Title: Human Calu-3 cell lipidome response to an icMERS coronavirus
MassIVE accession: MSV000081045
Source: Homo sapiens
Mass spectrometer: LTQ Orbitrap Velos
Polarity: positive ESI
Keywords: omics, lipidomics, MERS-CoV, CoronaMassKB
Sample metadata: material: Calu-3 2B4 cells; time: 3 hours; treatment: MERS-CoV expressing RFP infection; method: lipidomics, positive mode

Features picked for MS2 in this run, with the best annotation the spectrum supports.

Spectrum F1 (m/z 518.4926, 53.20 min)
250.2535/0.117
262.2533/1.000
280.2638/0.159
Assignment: Composition C34H64NO2+; not identified further. (p = 1.00)

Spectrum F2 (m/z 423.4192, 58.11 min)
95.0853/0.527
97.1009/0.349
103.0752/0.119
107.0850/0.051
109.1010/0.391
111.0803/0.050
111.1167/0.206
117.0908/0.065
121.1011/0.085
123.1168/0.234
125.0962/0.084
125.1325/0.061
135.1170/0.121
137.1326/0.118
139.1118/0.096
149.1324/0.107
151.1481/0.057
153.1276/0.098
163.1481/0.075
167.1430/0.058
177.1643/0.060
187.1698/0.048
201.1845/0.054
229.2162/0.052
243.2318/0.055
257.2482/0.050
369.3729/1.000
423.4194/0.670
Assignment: C28H55O2+ fits the precursor and fragments; [M+H]+ of C28H54O2. Structure not assigned.

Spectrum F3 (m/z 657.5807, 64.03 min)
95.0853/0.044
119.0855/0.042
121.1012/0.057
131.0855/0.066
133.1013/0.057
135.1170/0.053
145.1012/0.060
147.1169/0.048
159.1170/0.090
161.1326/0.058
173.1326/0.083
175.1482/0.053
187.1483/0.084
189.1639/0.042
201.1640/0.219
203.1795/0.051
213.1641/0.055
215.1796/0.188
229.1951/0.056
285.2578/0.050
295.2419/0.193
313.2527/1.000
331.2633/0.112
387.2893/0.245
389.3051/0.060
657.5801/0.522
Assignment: Main product ions: 387.2893 C25H39O3+, 331.2633 C22H35O2+, 313.2527 C22H33O+, 295.2419 C22H31+, 215.1796 C16H23+, 201.1640 C15H21+. Composition C43H77O4+; not identified further. Class: Glycerolipids. (p = 1.00)

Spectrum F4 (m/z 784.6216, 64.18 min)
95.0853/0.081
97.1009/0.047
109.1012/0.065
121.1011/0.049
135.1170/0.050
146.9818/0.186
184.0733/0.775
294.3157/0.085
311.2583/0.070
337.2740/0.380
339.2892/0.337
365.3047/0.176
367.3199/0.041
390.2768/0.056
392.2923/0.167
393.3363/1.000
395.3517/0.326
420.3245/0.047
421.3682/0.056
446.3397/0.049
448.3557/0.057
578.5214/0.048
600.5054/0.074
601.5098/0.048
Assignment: Composition C45H87NO7P+; not identified further. Class: Glycerophospholipids. (p = 0.97)

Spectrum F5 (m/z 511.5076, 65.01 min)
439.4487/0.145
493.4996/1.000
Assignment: Composition C33H67O3+; not identified further. (p = 0.95)

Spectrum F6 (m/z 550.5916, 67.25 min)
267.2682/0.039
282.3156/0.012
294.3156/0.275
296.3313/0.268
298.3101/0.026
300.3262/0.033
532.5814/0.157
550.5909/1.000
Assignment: Composition C37H76NO+; not identified further. (p = 0.95)

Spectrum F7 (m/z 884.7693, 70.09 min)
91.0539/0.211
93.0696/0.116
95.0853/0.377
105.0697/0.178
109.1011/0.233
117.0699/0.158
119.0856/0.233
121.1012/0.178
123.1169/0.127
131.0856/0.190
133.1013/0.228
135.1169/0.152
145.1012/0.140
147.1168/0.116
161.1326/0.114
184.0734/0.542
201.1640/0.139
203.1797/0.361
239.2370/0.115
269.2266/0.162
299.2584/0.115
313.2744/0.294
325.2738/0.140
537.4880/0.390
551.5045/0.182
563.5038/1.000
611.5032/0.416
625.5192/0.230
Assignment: Fragment formulas: 611.5032 C40H67O4+, 563.5038 C36H67O4+, 537.4880 C34H65O4+, 313.2744 C19H37O3+, 203.1797 C15H23+, 95.0853 C7H11+. Level 3: TG 53:5 | C56H98O6 | [M+NH4]+. Sum composition; the individual chains are not resolved.

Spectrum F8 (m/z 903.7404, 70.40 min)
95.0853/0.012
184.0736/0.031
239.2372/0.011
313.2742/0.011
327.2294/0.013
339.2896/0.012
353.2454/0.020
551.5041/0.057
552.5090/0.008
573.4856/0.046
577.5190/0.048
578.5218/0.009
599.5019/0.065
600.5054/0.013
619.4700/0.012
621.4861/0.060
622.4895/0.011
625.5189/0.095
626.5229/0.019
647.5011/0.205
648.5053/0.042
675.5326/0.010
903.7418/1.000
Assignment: Likely formula C57H100O6 ([M+Na]+, ion C57H100NaO6+). Class: Glycerolipids. (p = 0.92)

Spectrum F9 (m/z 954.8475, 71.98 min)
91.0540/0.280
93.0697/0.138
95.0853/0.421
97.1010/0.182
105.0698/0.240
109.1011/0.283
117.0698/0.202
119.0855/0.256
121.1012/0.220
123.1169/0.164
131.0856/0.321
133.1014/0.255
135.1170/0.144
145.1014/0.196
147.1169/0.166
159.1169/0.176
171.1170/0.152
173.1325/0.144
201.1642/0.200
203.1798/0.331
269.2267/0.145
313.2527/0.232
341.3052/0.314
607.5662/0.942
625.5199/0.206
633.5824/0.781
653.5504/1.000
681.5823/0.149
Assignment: Level 3: TG 58:5 | C61H108O6 | [M+NH4]+.

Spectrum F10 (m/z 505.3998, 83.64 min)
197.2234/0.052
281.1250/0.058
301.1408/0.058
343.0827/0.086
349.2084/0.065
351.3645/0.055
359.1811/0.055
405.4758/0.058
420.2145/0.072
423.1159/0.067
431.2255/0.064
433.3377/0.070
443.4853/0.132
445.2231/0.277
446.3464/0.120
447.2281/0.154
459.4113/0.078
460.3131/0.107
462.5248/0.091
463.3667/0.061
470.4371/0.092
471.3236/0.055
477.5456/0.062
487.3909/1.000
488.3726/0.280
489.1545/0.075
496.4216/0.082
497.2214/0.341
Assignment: Fragment formulas: 488.3726 C30H50NO4+, 487.3909 C30H51N2O3+. Composition C30H53N2O4+; not identified further. (p = 0.95).
Candidates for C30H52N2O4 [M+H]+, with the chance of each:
  22% N-epsilon-Lithocholyllysine, CC(CCC(=O)NCCCCC(N)C(=O)O)C1CCC2C3CCC4CC(O)CCC4(C)C3CCC12C
  5% CC(CCC(=O)NCCN1CCCC1)C1CCC2C3C(O)CC4CC(O)CCC4(C)C3CC(O)C12C
  73% not listed
